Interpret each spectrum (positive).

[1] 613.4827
{"ions": [[613.482, 999, "precursor"], [595.469, 148], [337.274, 141, "C21H37O3+"], [335.258, 273, "C21H35O3+"], [261.221, 144, "C18H29O+"], [259.206, 133, "C18H27O+"], [135.117, 139, "C10H15+"], [109.101, 147, "C8H13+"], [95.086, 164, "C7H11+"], [81.070, 177, "C6H9+"]]}
Identity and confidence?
Ion formula C39H65O5+; adduct and structure open. Likely class: Glycerolipids. Estimated probability 1.00. Observed at 6.5 min.

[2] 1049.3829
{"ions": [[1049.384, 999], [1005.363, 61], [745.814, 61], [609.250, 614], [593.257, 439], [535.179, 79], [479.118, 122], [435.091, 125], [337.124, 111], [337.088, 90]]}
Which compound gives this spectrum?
Unassigned. Observed at 6.5 min.

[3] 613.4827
{"ions": [[613.482, 999, "precursor"], [595.473, 125, "C39H63O4+"], [337.274, 119, "C21H37O3+"], [335.258, 221, "C21H35O3+"], [261.220, 139], [259.206, 104, "C18H27O+"], [135.117, 94, "C10H15+"], [109.101, 155, "C8H13+"], [95.086, 188, "C7H11+"], [81.070, 127, "C6H9+"]]}
Best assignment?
Ion formula C39H65O5+; adduct and structure open. Likely class: Glycerolipids. Estimated probability 1.00. Observed at 6.5 min.

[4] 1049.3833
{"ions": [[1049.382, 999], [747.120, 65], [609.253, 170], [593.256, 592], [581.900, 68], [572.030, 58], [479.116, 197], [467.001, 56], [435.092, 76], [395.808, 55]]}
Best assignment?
Unassigned. Observed at 6.5 min.

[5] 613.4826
{"ions": [[613.482, 999, "precursor"], [595.472, 129, "C39H63O4+"], [337.273, 132, "C21H37O3+"], [335.258, 220, "C21H35O3+"], [261.221, 172, "C18H29O+"], [259.205, 126, "C18H27O+"], [135.116, 105, "C10H15+"], [109.101, 182, "C8H13+"], [95.086, 185, "C7H11+"], [81.070, 195, "C6H9+"]]}
Which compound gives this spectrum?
Ion formula C39H65O5+; adduct and structure open. Likely class: Glycerolipids. Estimated probability 1.00. Observed at 6.5 min.

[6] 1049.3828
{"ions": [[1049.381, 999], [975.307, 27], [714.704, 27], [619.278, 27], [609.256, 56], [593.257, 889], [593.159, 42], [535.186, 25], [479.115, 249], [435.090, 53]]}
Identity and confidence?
Unknown. Observed at 6.6 min.

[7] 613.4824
{"ions": [[613.482, 999, "precursor"], [595.471, 115, "C39H63O4+"], [337.272, 134], [335.258, 267, "C21H35O3+"], [261.222, 158, "C18H29O+"], [259.206, 146, "C18H27O+"], [121.101, 125, "C9H13+"], [109.101, 171, "C8H13+"], [95.086, 194, "C7H11+"], [81.070, 204, "C6H9+"]]}
Best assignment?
Ion formula C39H65O5+; adduct and structure open. Likely class: Glycerolipids. Estimated probability 1.00. Observed at 6.6 min.

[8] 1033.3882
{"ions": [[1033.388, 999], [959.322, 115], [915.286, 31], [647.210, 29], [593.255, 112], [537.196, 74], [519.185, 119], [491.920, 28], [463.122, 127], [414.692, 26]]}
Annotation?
No confident match or formula. Observed at 6.6 min.

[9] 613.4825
{"ions": [[613.482, 999, "precursor"], [595.471, 148, "C39H63O4+"], [337.274, 145, "C21H37O3+"], [335.258, 245, "C21H35O3+"], [261.221, 165, "C18H29O+"], [259.206, 127, "C18H27O+"], [135.117, 126, "C10H15+"], [109.101, 179, "C8H13+"], [95.086, 190, "C7H11+"], [81.070, 207, "C6H9+"]]}
Annotation?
Ion formula C39H65O5+; adduct and structure open. Likely class: Glycerolipids. Estimated probability 1.00. Observed at 6.6 min.

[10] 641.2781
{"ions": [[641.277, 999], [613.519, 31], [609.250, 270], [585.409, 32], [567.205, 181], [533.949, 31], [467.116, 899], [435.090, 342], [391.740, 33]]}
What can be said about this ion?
No confident match or formula. Observed at 6.6 min.

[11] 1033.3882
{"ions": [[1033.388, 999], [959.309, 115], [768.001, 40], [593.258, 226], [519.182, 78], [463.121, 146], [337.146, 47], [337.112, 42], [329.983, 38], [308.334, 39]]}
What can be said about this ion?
No annotation. Observed at 6.6 min.

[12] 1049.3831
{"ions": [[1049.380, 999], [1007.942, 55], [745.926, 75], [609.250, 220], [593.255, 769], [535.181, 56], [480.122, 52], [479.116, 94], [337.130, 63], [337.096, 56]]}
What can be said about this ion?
Not annotated. Observed at 6.6 min.

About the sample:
Species: Dicksonia antarctica
Acquired on: Orbitrap Fusion
Sample: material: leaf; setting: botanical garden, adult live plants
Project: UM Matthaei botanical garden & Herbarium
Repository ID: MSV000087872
